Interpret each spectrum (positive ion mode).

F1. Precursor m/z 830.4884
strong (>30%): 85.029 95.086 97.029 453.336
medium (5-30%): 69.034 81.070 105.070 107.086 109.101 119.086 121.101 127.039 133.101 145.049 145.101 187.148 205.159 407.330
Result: Ion C42H72NO15+, likely [M+NH4]+ of C42H68O15; structure open. Collision energy 27.5.
Annotated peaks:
  453.336 C30H45O3+
  407.330 C29H43O+
  205.159 C14H21O+
  187.148 C14H19+
  145.101 C11H13+
  145.049 C6H9O4+
  133.101 C10H13+
  127.039 C6H7O3+
  121.101 C9H13+
  119.086 C9H11+
  109.101 C8H13+
  107.086 C8H11+
  105.070 C8H9+
  97.029 C5H5O2+
  95.086 C7H11+
  85.029 C4H5O2+
  81.070 C6H9+
  69.034 C4H5O+

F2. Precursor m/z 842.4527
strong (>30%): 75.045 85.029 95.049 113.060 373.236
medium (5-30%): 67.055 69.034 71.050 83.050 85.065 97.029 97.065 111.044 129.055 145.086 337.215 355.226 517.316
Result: Level 3: related to the [M+NH4]+ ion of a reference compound, COC1CC(OC2CCC3(C)C(CCC45CCC(C6=CC(=O)OC6)C(C)(CCC43)C5=O)C2)OC(C)C1OC1OC(COC2OC(CO)C(O)C(O)C2O)C(O)C(O)C1O, with -O (-15.9949 Da). That gives C42H64O16 ([M+NH4]+). Likely change: one oxygen fewer (a deoxy form). Treat the relationship as a lead only. Collision energy 27.5.
Annotated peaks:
  373.236 C23H33O4+
  355.226 C23H31O3+
  145.086 C7H13O3+
  129.055 C6H9O3+
  113.060 C6H9O2+
  111.044 C6H7O2+
  97.065 C6H9O+
  97.029 C5H5O2+
  95.049 C6H7O+
  85.065 C5H9O+
  85.029 C4H5O2+
  83.050 C5H7O+
  75.045 C3H7O2+
  71.050 C4H7O+
  69.034 C4H5O+
  67.055 C5H7+

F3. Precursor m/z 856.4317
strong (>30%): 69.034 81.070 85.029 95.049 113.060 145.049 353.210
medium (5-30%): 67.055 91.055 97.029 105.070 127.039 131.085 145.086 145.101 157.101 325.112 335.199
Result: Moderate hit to Dehydroadynerigenin beta-neritrioside, COC1CC(OC2CCC3(C)C(CCC45OC46CC=C(C4=CC(=O)OC4)C6(C)CCC35)C2)OC(C)C1OC1OC(COC2OC(CO)C(O)C(O)C2O)C(O)C(O)C1O; C42H62O17 as [M+NH4]+. The formula is firmer than the structure. The spectrum does not separate it from COC1CC(OC2CCC3(C)C(CCC45OC46C=CC(=C4COC(=O)C4)C6(C)CCC35)C2)OC(C)C1OC1OC(COC2OC(CO)C(O)C(O)C2O)C(O)C(O)C1O. Belongs to Organic oxygen compounds > Organooxygen compounds. Collision energy 27.5.
Annotated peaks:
  353.210 C23H29O3+
  145.086 C7H13O3+
  145.049 C6H9O4+
  131.085 C10H11+
  127.039 C6H7O3+
  113.060 C6H9O2+
  105.070 C8H9+
  97.029 C5H5O2+
  95.049 C6H7O+
  91.055 C7H7+
  85.029 C4H5O2+
  81.070 C6H9+
  69.034 C4H5O+
  67.055 C5H7+

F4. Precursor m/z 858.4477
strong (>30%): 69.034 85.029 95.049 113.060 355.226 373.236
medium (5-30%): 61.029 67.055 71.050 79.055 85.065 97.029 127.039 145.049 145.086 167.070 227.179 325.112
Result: C42H64O17, [M+NH4]+: COC1CC(OC2CCC3(C)C(CCC45CCC(C6=CC(=O)OC6)C(C)(CCC43)C5=O)C2)OC(C)C1OC1OC(COC2OC(CO)C(O)C(O)C2O)C(O)C(O)C1O or an isomer (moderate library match). Belongs to Organic oxygen compounds / Organooxygen compounds. Collision energy 27.5.
Annotated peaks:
  373.236 C23H33O4+
  355.226 C23H31O3+
  145.086 C7H13O3+
  145.049 C6H9O4+
  127.039 C6H7O3+
  113.060 C6H9O2+
  97.029 C5H5O2+
  95.049 C6H7O+
  85.065 C5H9O+
  85.029 C4H5O2+
  79.055 C6H7+
  71.050 C4H7O+
  69.034 C4H5O+
  67.055 C5H7+
  61.029 C2H5O2+

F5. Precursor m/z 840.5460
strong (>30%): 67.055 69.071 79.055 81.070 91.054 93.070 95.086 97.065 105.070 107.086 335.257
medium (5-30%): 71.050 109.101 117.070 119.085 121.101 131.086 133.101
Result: C45H78NO13+ fits the precursor and fragments; [M+NH4]+ of C45H74O13. Structure not assigned. Collision energy 27.5.
Annotated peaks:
  335.257 C21H35O3+
  133.101 C10H13+
  131.086 C10H11+
  121.101 C9H13+
  119.085 C9H11+
  117.070 C9H9+
  109.101 C8H13+
  107.086 C8H11+
  105.070 C8H9+
  97.065 C6H9O+
  95.086 C7H11+
  93.070 C7H9+
  91.054 C7H7+
  81.070 C6H9+
  79.055 C6H7+
  71.050 C4H7O+
  69.071 C5H9+
  67.055 C5H7+

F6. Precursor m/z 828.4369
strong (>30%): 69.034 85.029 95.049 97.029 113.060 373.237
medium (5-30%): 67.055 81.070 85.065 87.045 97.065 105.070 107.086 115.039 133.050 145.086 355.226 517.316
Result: Ion C41H66NO16+, likely [M+NH4]+ of C41H62O16; structure open. Collision energy 27.5.
Annotated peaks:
  517.316 C30H45O7+
  373.237 C23H33O4+
  355.226 C23H31O3+
  145.086 C7H13O3+
  133.050 C5H9O4+
  115.039 C5H7O3+
  113.060 C6H9O2+
  107.086 C8H11+
  105.070 C8H9+
  97.065 C6H9O+
  97.029 C5H5O2+
  95.049 C6H7O+
  87.045 C4H7O2+
  85.065 C5H9O+
  85.029 C4H5O2+
  81.070 C6H9+
  69.034 C4H5O+
  67.055 C5H7+

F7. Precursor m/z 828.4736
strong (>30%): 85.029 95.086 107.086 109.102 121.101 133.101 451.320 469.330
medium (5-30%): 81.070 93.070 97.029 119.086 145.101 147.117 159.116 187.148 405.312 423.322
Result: Ion C42H70NO15+, likely [M+NH4]+ of C42H66O15; structure open. Collision energy 27.5.
Candidates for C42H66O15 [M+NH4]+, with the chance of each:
  CC1CCC2(C(=O)OC3OC(CO)C(O)C(O)C3O)CCC3(C(=O)O)C(=CCC4C5(C)CCC(OC6OC(CO)C(O)C(O)C6O)C(C)(C)C5CCC43C)C2C1C, p=0.07
  C=C1CCC2(C(=O)OC3OC(CO)C(O)C(O)C3OC3OC(CO)C(O)C(O)C3O)CCC3(C)C(=CCC4C5(C)CC(O)C(O)C(C)(CO)C5CCC43C)C2C1C, p=0.03
  not listed, p=0.90
Annotated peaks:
  469.330 C30H45O4+
  451.320 C30H43O3+
  187.148 C14H19+
  159.116 C12H15+
  147.117 C11H15+
  145.101 C11H13+
  133.101 C10H13+
  121.101 C9H13+
  119.086 C9H11+
  109.102 C8H13+
  107.086 C8H11+
  97.029 C5H5O2+
  95.086 C7H11+
  93.070 C7H9+
  85.029 C4H5O2+
  81.070 C6H9+

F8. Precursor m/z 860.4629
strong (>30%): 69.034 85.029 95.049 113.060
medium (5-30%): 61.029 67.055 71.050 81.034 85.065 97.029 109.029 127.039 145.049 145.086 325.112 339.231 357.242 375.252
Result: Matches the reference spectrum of Echujin. Formula C42H66O17, ion [M+NH4]+, structure COC1CC(OC2CCC3(C)C(CCC4C3CCC3(C)C(C5=CC(=O)OC5)CCC43O)C2)OC(C)C1OC1OC(COC2OC(CO)C(O)C(O)C2O)C(O)C(O)C1O. Regioisomers cannot be ruled out by MS2. Compound class: Steroids and steroid derivatives. Collision energy 27.5.
Annotated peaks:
  375.252 C23H35O4+
  357.242 C23H33O3+
  339.231 C23H31O2+
  325.112 C12H21O10+
  145.086 C7H13O3+
  145.049 C6H9O4+
  127.039 C6H7O3+
  113.060 C6H9O2+
  109.029 C6H5O2+
  97.029 C5H5O2+
  95.049 C6H7O+
  85.065 C5H9O+
  85.029 C4H5O2+
  81.034 C5H5O+
  71.050 C4H7O+
  69.034 C4H5O+
  67.055 C5H7+
  61.029 C2H5O2+

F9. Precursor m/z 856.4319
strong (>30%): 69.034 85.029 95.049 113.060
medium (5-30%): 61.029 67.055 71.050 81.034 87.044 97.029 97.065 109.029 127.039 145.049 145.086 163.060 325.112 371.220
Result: Putatively Dehydroadynerigenin beta-neritrioside (C42H62O17, [M+NH4]+): COC1CC(OC2CCC3(C)C(CCC45OC46CC=C(C4=CC(=O)OC4)C6(C)CCC35)C2)OC(C)C1OC1OC(COC2OC(CO)C(O)C(O)C2O)C(O)C(O)C1O Alternative with the same formula: COC1CC(OC2CCC3(C)C(CCC45OC46C=CC(=C4COC(=O)C4)C6(C)CCC35)C2)OC(C)C1OC1OC(COC2OC(CO)C(O)C(O)C2O)C(O)C(O)C1O. Belongs to Organic oxygen compounds > Organooxygen compounds. Collision energy 27.5.
Annotated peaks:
  163.060 C6H11O5+
  145.086 C7H13O3+
  145.049 C6H9O4+
  127.039 C6H7O3+
  113.060 C6H9O2+
  109.029 C6H5O2+
  97.065 C6H9O+
  97.029 C5H5O2+
  95.049 C6H7O+
  87.044 C4H7O2+
  85.029 C4H5O2+
  81.034 C5H5O+
  71.050 C4H7O+
  69.034 C4H5O+
  67.055 C5H7+
  61.029 C2H5O2+

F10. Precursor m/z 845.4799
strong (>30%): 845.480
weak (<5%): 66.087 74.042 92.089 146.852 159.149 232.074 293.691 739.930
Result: Unassigned. Collision energy 27.5.

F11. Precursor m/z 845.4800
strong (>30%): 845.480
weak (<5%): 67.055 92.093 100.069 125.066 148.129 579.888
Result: No confident match or formula. Collision energy 27.5.

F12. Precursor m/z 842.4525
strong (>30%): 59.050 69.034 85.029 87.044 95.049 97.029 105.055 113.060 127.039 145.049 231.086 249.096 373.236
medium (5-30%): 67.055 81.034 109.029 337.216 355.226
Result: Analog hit: a known compound | COC1CC(OC2CCC3(C)C(CCC45CCC(C6=CC(=O)OC6)C(C)(CCC43)C5=O)C2)OC(C)C1OC1OC(COC2OC(CO)C(O)C(O)C2O)C(O)C(O)C1O | [M+NH4]+ | delta -15.9949 | -O. That gives C42H64O16 ([M+NH4]+). Treat the relationship as a lead only. Collision energy 27.5.
Annotated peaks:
  373.236 C23H33O4+
  355.226 C23H31O3+
  337.216 C23H29O2+
  145.049 C6H9O4+
  127.039 C6H7O3+
  113.060 C6H9O2+
  109.029 C6H5O2+
  97.029 C5H5O2+
  95.049 C6H7O+
  87.044 C4H7O2+
  85.029 C4H5O2+
  81.034 C5H5O+
  69.034 C4H5O+
  67.055 C5H7+

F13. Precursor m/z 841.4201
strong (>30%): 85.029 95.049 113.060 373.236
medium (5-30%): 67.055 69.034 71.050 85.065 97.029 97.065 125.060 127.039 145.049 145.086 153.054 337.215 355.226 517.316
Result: Level 2: C42H64O17 | [M+H]+ | C1CC23CCC(C4=CC(=O)OC4)C(C)(CCC2C2(C)CCC(OC4CC(OC)C(OC5OC(COC6OC(CO)C(O)C(O)C6O)C(O)C(O)C5O)C(C)O4)CC12)C3=O No standard was run, so an isomer is possible. Belongs to Organic oxygen compounds / Organooxygen compounds. Collision energy 27.5.
Annotated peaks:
  517.316 C30H45O7+
  373.236 C23H33O4+
  355.226 C23H31O3+
  153.054 C8H9O3+
  145.086 C7H13O3+
  145.049 C6H9O4+
  127.039 C6H7O3+
  125.060 C7H9O2+
  113.060 C6H9O2+
  97.065 C6H9O+
  97.029 C5H5O2+
  95.049 C6H7O+
  85.065 C5H9O+
  85.029 C4H5O2+
  71.050 C4H7O+
  69.034 C4H5O+
  67.055 C5H7+

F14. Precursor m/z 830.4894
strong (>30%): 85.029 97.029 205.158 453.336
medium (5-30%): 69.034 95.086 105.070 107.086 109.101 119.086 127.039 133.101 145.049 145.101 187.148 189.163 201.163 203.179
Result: Ion C42H72NO15+, likely [M+NH4]+ of C42H68O15; structure open. Collision energy 27.5.
Annotated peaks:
  453.336 C30H45O3+
  205.158 C14H21O+
  203.179 C15H23+
  201.163 C15H21+
  189.163 C14H21+
  187.148 C14H19+
  145.101 C11H13+
  145.049 C6H9O4+
  133.101 C10H13+
  127.039 C6H7O3+
  119.086 C9H11+
  109.101 C8H13+
  107.086 C8H11+
  105.070 C8H9+
  97.029 C5H5O2+
  95.086 C7H11+
  85.029 C4H5O2+
  69.034 C4H5O+

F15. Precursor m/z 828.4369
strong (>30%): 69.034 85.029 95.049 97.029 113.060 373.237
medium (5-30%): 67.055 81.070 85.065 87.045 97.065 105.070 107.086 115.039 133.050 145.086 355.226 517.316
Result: Ion C41H66NO16+, likely [M+NH4]+ of C41H62O16; structure open. Collision energy 27.5.
Annotated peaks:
  517.316 C30H45O7+
  373.237 C23H33O4+
  355.226 C23H31O3+
  145.086 C7H13O3+
  133.050 C5H9O4+
  115.039 C5H7O3+
  113.060 C6H9O2+
  107.086 C8H11+
  105.070 C8H9+
  97.065 C6H9O+
  97.029 C5H5O2+
  95.049 C6H7O+
  87.045 C4H7O2+
  85.065 C5H9O+
  85.029 C4H5O2+
  81.070 C6H9+
  69.034 C4H5O+
  67.055 C5H7+

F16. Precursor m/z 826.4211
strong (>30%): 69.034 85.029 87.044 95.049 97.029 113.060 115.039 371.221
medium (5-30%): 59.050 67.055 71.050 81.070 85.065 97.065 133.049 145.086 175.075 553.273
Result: Ion C41H64NO16+, likely [M+NH4]+ of C41H60O16; structure open. Class: Organooxygen compounds. Collision energy 27.5.
Candidates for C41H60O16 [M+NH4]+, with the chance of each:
  COC1CC(OC2CCC3(C)C(CCC45OC46C=CC(=C4COC(=O)C4)C6(C)CCC35)C2)OC(C)C1OC1OC(COC2OCC(O)(CO)C2O)C(O)C(O)C1O (in silico), p=0.11
  not listed, p=0.89
Annotated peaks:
  371.221 C23H31O4+
  175.075 C11H11O2+
  145.086 C7H13O3+
  133.049 C5H9O4+
  115.039 C5H7O3+
  113.060 C6H9O2+
  97.065 C6H9O+
  97.029 C5H5O2+
  95.049 C6H7O+
  87.044 C4H7O2+
  85.065 C5H9O+
  85.029 C4H5O2+
  81.070 C6H9+
  71.050 C4H7O+
  69.034 C4H5O+
  67.055 C5H7+
  59.050 C3H7O+

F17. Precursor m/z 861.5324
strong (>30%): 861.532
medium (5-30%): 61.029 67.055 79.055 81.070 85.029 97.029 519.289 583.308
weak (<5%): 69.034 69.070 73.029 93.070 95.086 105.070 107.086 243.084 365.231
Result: Ion C46H78NaO13+, likely [M+Na]+ of C46H78O13; structure open. Collision energy 27.5.
Annotated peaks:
  861.532 C46H78NaO13+ (precursor)
  583.308 C28H48NaO11+
  365.231 C19H34NaO5+
  243.084 C9H16NaO6+
  107.086 C8H11+
  105.070 C8H9+
  97.029 C5H5O2+
  95.086 C7H11+
  93.070 C7H9+
  85.029 C4H5O2+
  81.070 C6H9+
  79.055 C6H7+
  73.029 C3H5O2+
  69.070 C5H9+
  69.034 C4H5O+
  67.055 C5H7+
  61.029 C2H5O2+

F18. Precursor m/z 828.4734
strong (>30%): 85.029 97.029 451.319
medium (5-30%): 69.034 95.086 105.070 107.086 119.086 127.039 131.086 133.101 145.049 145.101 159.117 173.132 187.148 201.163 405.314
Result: Ion C42H70NO15+, likely [M+NH4]+ of C42H66O15; structure open. Collision energy 27.5.
Annotated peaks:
  201.163 C15H21+
  187.148 C14H19+
  173.132 C13H17+
  159.117 C12H15+
  145.101 C11H13+
  145.049 C6H9O4+
  133.101 C10H13+
  131.086 C10H11+
  127.039 C6H7O3+
  119.086 C9H11+
  107.086 C8H11+
  105.070 C8H9+
  97.029 C5H5O2+
  95.086 C7H11+
  85.029 C4H5O2+
  69.034 C4H5O+

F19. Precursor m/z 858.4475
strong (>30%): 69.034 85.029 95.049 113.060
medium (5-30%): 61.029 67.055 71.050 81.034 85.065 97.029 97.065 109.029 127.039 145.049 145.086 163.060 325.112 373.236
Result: [M+NH4]+ of C42H64O17; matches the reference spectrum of COC1CC(OC2CCC3(C)C(CCC45CCC(C6=CC(=O)OC6)C(C)(CCC43)C5=O)C2)OC(C)C1OC1OC(COC2OC(CO)C(O)C(O)C2O)C(O)C(O)C1O. The isomer COC1CC(OC2CCC3(C)C(=CCC4C3CCC3(C)C(C5=CC(=O)OC5)CCC43O)C2)OC(C)C1OC1OC(COC2OC(CO)C(O)C(O)C2O)C(O)C(O)C1O fits about as well. Belongs to Organic oxygen compounds / Organooxygen compounds. Collision energy 27.5.
Annotated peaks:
  325.112 C12H21O10+
  163.060 C6H11O5+
  145.086 C7H13O3+
  145.049 C6H9O4+
  127.039 C6H7O3+
  113.060 C6H9O2+
  109.029 C6H5O2+
  97.065 C6H9O+
  97.029 C5H5O2+
  95.049 C6H7O+
  85.065 C5H9O+
  85.029 C4H5O2+
  81.034 C5H5O+
  71.050 C4H7O+
  69.034 C4H5O+
  67.055 C5H7+
  61.029 C2H5O2+

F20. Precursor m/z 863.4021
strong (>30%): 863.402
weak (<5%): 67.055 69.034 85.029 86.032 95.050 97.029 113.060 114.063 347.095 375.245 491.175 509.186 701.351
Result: COC1CC(OC2CCC3(C)C(CCC45CCC(C6=CC(=O)OC6)C(C)(CCC43)C5=O)C2)OC(C)C1OC1OC(COC2OC(CO)C(O)C(O)C2O)C(O)C(O)C1O or a close isomer (C42H64O17, [M+Na]+). Collision energy 27.5.
Candidates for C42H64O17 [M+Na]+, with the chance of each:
  Adynerigenin beta-neritrioside, COC1CC(OC2CCC3(C)C(CCC45OC46CCC(C4=CC(=O)OC4)C6(C)CCC35)C2)OC(C)C1OC1OC(COC2OC(CO)C(O)C(O)C2O)C(O)C(O)C1O, p=0.09
  COC1CC(OC2CCC3(C)C(CCC4C3CCC3(C)C(C5=CC(=O)OC5)=CCC43O)C2)OC(C)C1OC1OC(COCC2OC(O)C(O)C(O)C2O)C(O)C(O)C1O, p=0.08
  COC1CC(OC2CCC3(C)C(CCC45CCC(C6=CC(=O)OC6)C(C)(CCC43)C5=O)C2)OC(C)C1OC1OC(COC2OC(CO)C(O)C(O)C2O)C(O)C(O)C1O, p=0.08
  COC1CC(OC2CCC3(C)C(CCC4C3C=CC3(C)C(C5=CC(=O)OC5)CCC43O)C2)OC(C)C1OC1OC(COC2OC(CO)C(O)C(O)C2O)C(O)C(O)C1O (in silico), p=0.04
  COC1CC(OC2CCC3(C)C(CCC4C3CCC3(C)C(C5=CC(=O)OC5)=CCC43O)C2)OC(C)C1OC1OC(CO)C(OC2OC(CO)C(O)C(O)C2O)C(O)C1O (in silico), p=0.03
  not listed, p=0.68
Annotated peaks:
  863.402 C42H64NaO17+ (precursor)
  701.351 C36H54NaO12+
  347.095 C12H20NaO10+
  113.060 C6H9O2+
  97.029 C5H5O2+
  95.050 C6H7O+
  85.029 C4H5O2+
  69.034 C4H5O+
  67.055 C5H7+

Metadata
Species named by the depositors: Crataegus pinnatifida
Acquired on: Q Exactive
Title: Reference metabolome of Crataegus pinnatifida, several tissues, redundant spectra removed
